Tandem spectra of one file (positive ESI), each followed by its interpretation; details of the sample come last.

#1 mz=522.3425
WEAK (<15%):
111.099 250.180 416.314 [C26H42NO3+] 417.318 435.328 486.320 [C29H44NO5+ loss of 2 H2O] 487.251 487.325 505.333
STRONG (>15%):
110.096 [C7H12N+] 434.324 [C26H44NO4+ loss of C3H4O3] 504.329 [C29H46NO6+ loss of H2O] 522.339 [C29H48NO7+ (precursor)]
-> Best ion formula, uncertain: C29H48NO7+. RT 6.0 min.

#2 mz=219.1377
WEAK (<15%):
163.075 [C10H11O2+ loss of C4H8] 164.082 [C10H12O2+•] 191.106 [C12H15O2+ loss of C2H4] 201.090
STRONG (>15%):
177.090 [C11H13O2+ loss of C3H6] 219.136 [C14H19O2+ (precursor)]
-> Ion formula C14H19O2+; adduct and structure open. RT 6.1 min.

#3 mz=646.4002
WEAK (<15%):
89.059 [C4H9O2+] 133.085 [C6H13O3+] 241.142 347.205 [C17H31O7+]
STRONG (>15%):
215.127 [C11H19O4+] 259.153 [C13H23O5+] 303.179 [C15H27O6+]
-> Ion C29H60NO14+, likely [M+NH4]+ of C29H56O14; structure open. RT 6.1 min.
Structure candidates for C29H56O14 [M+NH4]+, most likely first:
O=C(O)CCCCCCCC(=O)OCCOCCOCCOCCOCCOCCOCCOCCOCCOCCO (in silico) 0.16
something else 0.84

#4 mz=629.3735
WEAK (<15%):
89.059 [C4H9O2+] 111.080 133.085 [C6H13O3+] 177.111 [C8H17O4+] 197.117 [C11H17O3+] 241.141 [C13H21O4+] 303.180 347.206 [C17H31O7+] 349.182
STRONG (>15%):
215.127 [C11H19O4+] 259.153 [C13H23O5+]
-> Ion C29H57O14+, likely [M+H]+ of C29H56O14; structure open. RT 6.1 min.
Structure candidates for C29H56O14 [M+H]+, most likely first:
O=C(O)CCCCCCCC(=O)OCCOCCOCCOCCOCCOCCOCCOCCOCCOCCO (in silico) 0.14
O=C(CCCCCCCC(=O)OCCOCCOCCOCCOCCO)OCCOCCOCCOCCOCCO (in silico) 0.03
O=C(CCCCCCCC(=O)OCCOCCOCCOCCOCCOCCO)OCCOCCOCCOCCO (in silico) 0.03
something else 0.80

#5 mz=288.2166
WEAK (<15%):
81.070 [C6H9+] 85.064 107.085 109.101 [C8H13+] 135.116 [C10H15+] 137.132 [C10H17+] 163.148 [C12H19+] 181.157 [C12H21O+] 198.184 [C12H24NO+ loss of C3H6O3] 216.195 [C12H26NO2+ loss of C3H4O2] 228.146 228.232 256.096 279.022
STRONG (>15%):
95.085 [C7H11+] 161.132 [C12H17+] 179.142 [C12H19O+] 196.169 [C12H22NO+ loss of C3H8O3] 197.153 [C12H21O2+ loss of C3H9NO2] 214.179 [C12H24NO2+ loss of C3H6O2] 215.163 [C12H23O3+ loss of C3H7NO] 271.190 [C15H27O4+ loss of NH3]
-> Ion formula C15H30NO4+; adduct and structure open. RT 6.2 min.

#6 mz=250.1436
WEAK (<15%):
69.069 [C5H9+] 97.064 [C6H9O+] 134.096 [C9H12N+] 162.091 [C10H12NO+ loss of C4H8O2] 162.127 [C11H16N+ loss of C3H4O3] 172.111 [C12H14N+ loss of C2H6O3] 182.049 191.129 194.049 232.131 [C14H18NO2+ loss of H2O]
STRONG (>15%):
190.122 [C12H16NO+ loss of C2H4O2] 250.143 [C14H20NO3+ (precursor)]
-> Ion formula C14H20NO3+; adduct and structure open. RT 6.2 min.

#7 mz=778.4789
WEAK (<15%):
61.924 89.059 [C4H9O2+] 106.093 117.009 126.916 133.085 [C6H13O3+] 141.850 149.993 216.247 222.258 241.143 261.841 277.855 295.167 [C20H23O2+] 303.180 [C15H27O6+] 357.424 488.292 493.993 507.611 726.811
STRONG (>15%):
215.127 [C11H19O4+] 259.152 [C13H23O5+]
-> Ion C35H72NO17+, likely [M+NH4]+ of C35H68O17; structure open. RT 6.3 min.
Structure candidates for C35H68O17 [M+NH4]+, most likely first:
O=C(O)CCCCCCCC(=O)OCCOCCOCCOCCOCCOCCOCCOCCOCCOCCOCCOCCOCCO (in silico) 0.22
something else 0.78

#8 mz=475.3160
WEAK (<15%):
95.085 [C7H11+] 119.085 [C9H11+] 123.080 [C8H11O+] 137.096 [C9H13O+] 161.096 [C11H13O+] 173.096 180.102 189.127 [C13H17O+] 197.130 213.128 229.158 [C16H21O+] 247.169 [C16H23O2+] 276.195 [C17H26NO2+] 309.215 [C17H29N2O3+] 397.165 411.215 431.203 439.295 447.320 [C26H43N2O4+ loss of CO] 457.230 457.305 [C27H41N2O4+ loss of H2O]
STRONG (>15%):
475.315 [C27H43N2O5+ (precursor)]
-> Ion formula C27H43N2O5+; adduct and structure open. RT 6.3 min.

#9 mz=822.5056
WEAK (<15%):
133.085 [C6H13O3+] 241.142 [C13H21O4+] 303.179 [C15H27O6+] 347.206
STRONG (>15%):
89.059 [C4H9O2+] 215.127 [C11H19O4+] 259.153 [C13H23O5+]
-> Ion C37H76NO18+, likely [M+NH4]+ of C37H72O18; structure open. RT 6.4 min.
Structure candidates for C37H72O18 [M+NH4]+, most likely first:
O=C(O)CCCCCCCC(=O)OCCOCCOCCOCCOCCOCCOCCOCCOCCOCCOCCOCCOCCOCCO (in silico) 0.17
something else 0.83

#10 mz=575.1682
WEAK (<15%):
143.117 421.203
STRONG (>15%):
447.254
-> No confident match or formula. RT 6.4 min.

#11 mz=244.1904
WEAK (<15%):
163.147 [C12H19+ loss of CH7NO3] 173.132 180.174 [C12H22N+ loss of CH2O2 + H2O] 181.158 [C12H21O+ loss of CH5NO2] 198.184 [C12H24NO+ loss of CH2O2] 208.169 [C13H22NO+ loss of 2 H2O] 227.163
STRONG (>15%):
226.179 [C13H24NO2+ loss of H2O]
-> Ion C13H26NO3+, likely [M+H]+ of C13H25NO3; structure open. Likely class: Fatty Acyls. RT 6.4 min.
Structure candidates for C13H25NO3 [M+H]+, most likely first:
13-amino-13-oxotridecanoic acid, NC(=O)CCCCCCCCCCCC(=O)O (in silico) 0.21
something else 0.79

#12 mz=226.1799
WEAK (<15%):
81.069 [C6H9+] 83.085 [C6H11+] 95.085 [C7H11+] 97.064 [C6H9O+] 97.101 [C7H13+] 100.075 [C5H10NO+] 107.085 [C8H11+] 111.080 [C7H11O+] 114.091 [C6H12NO+] 121.101 [C9H13+] 124.112 [C8H14N+] 128.106 [C7H14NO+ loss of C6H10O] 138.127 [C9H16N+ loss of C4H8O2] 173.132 [C13H17+ loss of 2 H2O + NH3] 181.158 [C12H21O+ loss of CH3NO] 190.158 [C13H20N+ loss of 2 H2O] 208.169 [C13H22NO+ loss of H2O] 209.153 [C13H21O2+ loss of NH3]
STRONG (>15%):
163.148 [C12H19+ loss of CH5NO2] 180.174 [C12H22N+ loss of CH2O2] 198.185 [C12H24NO+ loss of CO] 226.179 [C13H24NO2+ (precursor)]
-> Ion formula C13H24NO2+; adduct and structure open. RT 6.4 min.

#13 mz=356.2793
WEAK (<15%):
59.068 81.069 [C6H9+] 84.080 [C5H10N+] 124.120 140.143 [C9H18N+] 141.146 217.143 [C11H21O4+]
STRONG (>15%):
58.065 [C3H8N+] 123.116 [C9H15+] 356.278 [C20H38NO4+ (precursor)]
-> Ion formula C20H38NO4+; adduct and structure open. RT 6.5 min.

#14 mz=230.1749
WEAK (<15%):
155.084 170.154 [C10H20NO+ loss of C2H4O2] 177.164
STRONG (>15%):
135.117 [C10H15+ loss of C2H9NO3] 153.128 198.148 [C11H20NO2+ loss of CH4O] 215.085
-> Ion formula C12H24NO3+; adduct and structure open. RT 6.5 min.

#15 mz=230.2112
WEAK (<15%):
69.069 [C5H9+] 81.069 [C6H9+] 83.085 [C6H11+] 97.064 [C6H9O+] 107.085 [C8H11+] 109.101 [C8H13+] 111.080 [C7H11O+] 111.116 [C8H15+] 115.075 [C6H11O2+] 125.096 [C8H13O+] 129.090 [C7H13O2+] 153.127 [C10H17O+ loss of C3H11NO] 213.184 [C13H25O2+ loss of NH3] 230.211 [C13H28NO2+ (precursor)]
STRONG (>15%):
95.085 [C7H11+] 97.101 [C7H13+] 121.101 [C9H13+] 135.116 [C10H15+ loss of C3H13NO2] 139.111 177.163 [C13H21+ loss of 2 H2O + NH3] 195.174 [C13H23O+ loss of H2O + NH3] 212.200 [C13H26NO+ loss of H2O]
-> Ion formula C13H28NO2+; adduct and structure open. RT 6.6 min.

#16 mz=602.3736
WEAK (<15%):
117.054 [C5H9O3+] 135.116 [C10H15+] 153.127 [C10H17O+] 177.112 [C8H17O4+] 184.072 201.111 229.143 [C12H21O4+]
STRONG (>15%):
89.059 [C4H9O2+] 133.085 [C6H13O3+] 197.153 [C12H21O2+] 215.127 [C11H19O4+] 215.163 [C12H23O3+]
-> Ion C27H56NO13+, likely [M+NH4]+ of C27H52O13; structure open. RT 6.7 min.
Structure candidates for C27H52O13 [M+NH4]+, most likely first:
O=C(O)CCCCCCCC(=O)OCCOCCOCCOCCOCCOCCOCCOCCOCCO (in silico) 0.16
C#CCOCCOCCOCCOCCOCCOCCOCCOCCOCCOCCOCCOCCO 0.09
something else 0.75

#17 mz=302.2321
WEAK (<15%):
81.069 [C6H9+] 83.085 [C6H11+] 95.085 [C7H11+] 97.101 [C7H13+] 109.101 [C8H13+] 111.080 [C7H11O+] 133.101 [C10H13+] 135.116 [C10H15+] 151.148 [C11H19+] 177.163 [C13H21+] 195.174 [C13H23O+] 212.200 [C13H26NO+ loss of C3H6O3] 229.199 286.209 302.232 [C16H32NO4+ (precursor)]
STRONG (>15%):
175.148 [C13H19+] 193.158 [C13H21O+] 210.185 [C13H24NO+ loss of C3H8O3] 211.169 [C13H23O2+ loss of C3H9NO2] 228.195 [C13H26NO2+ loss of C3H6O2] 229.179 [C13H25O3+ loss of C3H7NO] 285.205 [C16H29O4+ loss of NH3]
-> Ion formula C16H32NO4+; adduct and structure open. RT 6.7 min.

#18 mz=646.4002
WEAK (<15%):
153.126 177.111 [C8H17O4+] 197.153 [C12H21O2+] 201.111 245.135 289.163 521.278 [C21H45O14+]
STRONG (>15%):
89.059 [C4H9O2+] 133.085 [C6H13O3+] 215.127 [C11H19O4+] 215.163 [C12H23O3+]
-> Ion C29H60NO14+, likely [M+NH4]+ of C29H56O14; structure open. RT 6.7 min.
Structure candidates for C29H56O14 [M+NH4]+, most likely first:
COC(=O)CCCCCCC(=O)OCCOCCOCCOCCOCCOCCOCCOCCOCCOCCO (in silico) 0.08
O=C(O)CCCCCCCC(=O)OCCOCCOCCOCCOCCOCCOCCOCCOCCOCCO (in silico) 0.04
something else 0.88

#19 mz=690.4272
WEAK (<15%):
89.059 [C4H9O2+] 133.085 [C6H13O3+] 197.153 201.111 [C10H17O4+] 215.163 [C12H23O3+] 245.138
STRONG (>15%):
215.127 [C11H19O4+]
-> Ion C31H64NO15+, likely [M+NH4]+ of C31H60O15; structure open. Likely class: Fatty Acyls. RT 6.8 min.
Structure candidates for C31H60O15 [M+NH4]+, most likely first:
COC(=O)CCCCCCC(=O)OCCOCCOCCOCCOCCOCCOCCOCCOCCOCCOCCO (in silico) 0.16
something else 0.84

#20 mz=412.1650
WEAK (<15%):
107.048 [C7H7O+ hydroxybenzyl] 261.101 [C17H13N2O+ (*c1ncc(-c2ccc(O)cc2)nc1Cc1ccccc1)] 288.112 [C18H14N3O+] 394.155
STRONG (>15%):
278.127 [C17H16N3O+ (*Nc1ncc(-c2ccc(O)cc2)nc1Cc1ccccc1)] 412.164 [C25H22N3O3+ (precursor)]
-> [M+H]+ of Coelenteramide (C25H21N3O3); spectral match. O=C(Cc1ccc(O)cc1)Nc1ncc(-c2ccc(O)cc2)nc1Cc1ccccc1. RT 6.9 min.

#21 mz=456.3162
WEAK (<15%):
139.111 [C9H15O+] 177.112 [C8H17O4+] 456.317 [C21H46NO9+ (precursor)]
STRONG (>15%):
89.059 [C4H9O2+] 133.085 [C6H13O3+] 183.137 [C11H19O2+]
-> Ion C21H46NO9+, likely [M+NH4]+ of C21H42O9; structure open. Likely class: Fatty Acyls. RT 7.0 min.

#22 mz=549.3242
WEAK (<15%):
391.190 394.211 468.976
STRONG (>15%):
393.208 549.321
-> Unknown. RT 7.1 min.

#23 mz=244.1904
WEAK (<15%):
159.116 166.158 [C11H20N+ loss of C2H6O3] 167.142 [C11H19O+ loss of C2H7NO2] 177.127 [C12H17O+ loss of CH9NO2] 184.169 [C11H22NO+ loss of C2H4O2] 194.153 [C12H20NO+ loss of CH6O2] 213.148
STRONG (>15%):
149.132 [C11H17+ loss of C2H9NO3] 212.164 [C12H22NO2+ loss of CH4O]
-> Ion C13H26NO3+, likely [M+H]+ of C13H25NO3; structure open. RT 7.3 min.

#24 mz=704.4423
WEAK (<15%):
89.059 [C4H9O2+] 133.085 [C6H13O3+] 183.137 [C11H19O2+] 215.126
STRONG (>15%):
229.142 [C12H21O4+]
-> Ion C32H66NO15+, likely [M+NH4]+ of C32H62O15; structure open. RT 7.3 min.
Structure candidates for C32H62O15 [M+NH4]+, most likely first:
COC(=O)CCCCCCCC(=O)OCCOCCOCCOCCOCCOCCOCCOCCOCCOCCOCCO (in silico) 0.16
something else 0.84

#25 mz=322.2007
WEAK (<15%):
209.165 238.143 [C13H20NO3+ loss of C5H8O] 272.163 [C17H22NO2+ loss of CH6O2] 287.163 [C18H23O3+ loss of H2O + NH3] 290.141 304.191
STRONG (>15%):
290.174 [C17H24NO3+ loss of CH4O] 322.201 [C18H28NO4+ (precursor)]
-> Ion C18H28NO4+, likely [M+H]+ of C18H27NO4; structure open. RT 7.3 min.
Structure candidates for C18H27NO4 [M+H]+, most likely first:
CCCC(=C1C(=O)CC(C)(C)C(C(=O)OC)C1=O)N1CCCC1 0.33
CCCC(=O)C1=C(N2CCCC2)CC(C)(C)C(C(=O)OC)C1=O 0.08
something else 0.59

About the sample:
Source given for the study: environmental samples
Acquired on: LTQ Orbitrap Elite
Material: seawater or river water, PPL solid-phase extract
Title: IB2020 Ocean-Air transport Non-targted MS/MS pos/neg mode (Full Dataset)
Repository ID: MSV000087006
